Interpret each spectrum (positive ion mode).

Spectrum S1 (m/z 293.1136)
- Abundant (above 40% of base peak): 293.1152 [C14H17N2O5+ (precursor)]
- Less abundant (10-40%): 275.1031 [C14H15N2O4+ (H2O lost)] 249.1237 [C13H17N2O3+ (CO2 lost)] 247.1448
- Low abundance (below 10%): 247.1090 [C13H15N2O3+ (CH2O2 lost)] 231.1129 [C13H15N2O2+ (CH2O3 lost)] 275.1387 229.0999 204.1026 [C12H14NO2+ (C2H3NO3 lost)] 203.1183 [C12H15N2O+ (C2H2O4 lost)] 176.1072 [C11H14NO+] 257.0926 [C14H13N2O3+ (2 H2O lost)] 265.1197 166.0497 [C8H8NO3+] 219.1131 [C12H15N2O2+ (C2H2O3 lost)] 230.1178 201.1028 [C12H13N2O+ (C2H4O4 lost)] 110.0603 [C6H8NO+] 249.0860 247.0730 248.0923 [C13H14NO4+ (CH3NO lost)] 248.1296 276.0869 [C14H14NO5+ (NH3 lost)] 161.0958 [C11H13O+] 162.0918 [C10H12NO+] 234.1127 [C13H16NO3+ (CHNO2 lost)] 133.1015 [C10H13+] 275.0673
-> Ion formula C14H17N2O5+; adduct and structure open. (p = 0.99). It comes off at 1.7 min.

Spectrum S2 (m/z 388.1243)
- Abundant (above 40% of base peak): 353.0873 [C16H17O9+ (H2O + NH3 lost)] 353.1245 307.0822 [C15H15O7+ (CH7NO3 lost)] 335.1130 289.1076 307.1182 325.0919 [C15H17O8+ (CH5NO2 lost)] 335.0762 [C16H15O8+ (2 H2O + NH3 lost)]
- Less abundant (10-40%): 289.0716 [C15H13O6+ (CH9NO4 lost)] 317.1024 371.0923 271.0970 217.0862 [C13H13O3+] 279.0871 [C14H15O6+] 261.0773 261.1130 [C15H17O4+] 233.0813 [C13H13O4+] 371.1364 243.1012 [C15H15O3+] 325.1278 335.1512 293.1042 317.0642 201.0922 [C13H13O2+] 245.0811 [C14H13O4+] 203.0704 [C12H11O3+] 324.1103 175.0757 [C11H11O2+]
-> C16H22NO10+; most likely C16H18O10 as [M+NH4]+. No structure assigned. (p = 0.93). It comes off at 3.3 min.

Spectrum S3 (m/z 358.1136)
- Abundant (above 40% of base peak): 322.0936 [C15H16NO7+ (2 H2O lost)] 323.1129 340.0989 170.0814 [C8H12NO3+] 323.0786 259.0973 312.1085 [C14H18NO7+ (CH2O2 lost)] 295.0821 [C14H15O7+ (CH5NO2 lost)] 294.1006 341.1244 172.0971 [C8H14NO3+] 305.1029 277.1074 277.0712 [C14H13O6+ (CH7NO3 lost)] 341.0892 206.0824
- Less abundant (10-40%): 124.0759 305.0660 [C15H13O7+ (2 H2O + NH3 lost)] 298.0922 [C13H16NO7+ (C2H4O2 lost)] 231.0653 [C13H11O4+] 189.0922 [C12H13O2+] 304.0841 276.0901 205.0867 [C12H13O3+] 231.1007 140.0716 280.0818 [C13H14NO6+ (C2H6O3 lost)] 220.0978 [C12H14NO3+]
-> Ion formula C15H20NO9+; adduct and structure open. (p = 0.94). It comes off at 2.9 min.

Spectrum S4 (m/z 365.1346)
- Abundant (above 40% of base peak): 365.1339 [C17H21N2O7+ (precursor)] 347.1238 [C17H19N2O6+ (H2O lost)]
- Less abundant (10-40%): 301.1169 [C13H19NO7+•] 319.1278 158.0841 [C10H10N2+•] 347.0835
- Low abundance (below 10%): 229.0864 [C14H13O3+] 329.1110 348.1088 [C17H18NO7+ (NH3 lost)] 303.0922 321.1454 [C16H21N2O5+ (CO2 lost)] 227.1075 [C15H15O2+] 187.0756 [C12H11O2+] 147.0809 [C10H11O+] 347.1586 185.0963 [C13H13O+] 258.1127 [C15H16NO3+] 330.0967 [C17H16NO6+ (H2O + NH3 lost)] 255.1023 [C16H15O3+] 175.1142 348.1522 171.0811 [C12H11O+] 175.0752 [C11H11O2+] 217.0860 [C13H13O3+] 275.1372 319.0890 189.0910 [C12H13O2+] 245.0826
-> Ion formula probably C17H21N2O7+. (p = 0.67). It comes off at 2.7 min.

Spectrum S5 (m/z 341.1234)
- Abundant (above 40% of base peak): 277.1078 [C15H17O5+ (CH2O2 + H2O lost)] 323.1172 231.1020 [C14H15O3+] 305.1032 [C16H17O6+ (2 H2O lost)] 259.0964 [C15H15O4+ (CH6O4 lost)] 341.1233 [C16H21O8+ (precursor)] 295.1201 203.1067 [C13H15O2+] 217.0867 [C13H13O3+] 189.0911 [C12H13O2+]
- Less abundant (10-40%): 249.1115 [C14H17O4+ (C2H4O4 lost)] 161.0964 [C11H13O+] 215.1065 [C14H15O2+] 173.0963 [C12H13O+] 324.1466 175.0757 [C11H11O2+] 187.1120 [C13H15O+] 207.1018 [C12H15O3+] 145.1014 [C11H13+] 235.0946 233.1154 159.1168 [C12H15+] 213.0909 [C14H13O2+] 159.0812 [C11H11O+] 217.1216 [C14H17O2+] 191.1069 [C12H15O2+] 259.1331 135.0807 [C9H11O+]
-> C16H21O8+; most likely C16H20O8 as [M+H]+. No structure assigned. (p = 0.94). It comes off at 4.5 min.

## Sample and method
Source given for the study: environmental samples
MS platform: Q Exactive
Material: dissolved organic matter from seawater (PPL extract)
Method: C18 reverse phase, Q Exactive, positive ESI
Extract: solid phase extraction (PPL), methanol
Dataset: Lab ETNP 2017 and 2018
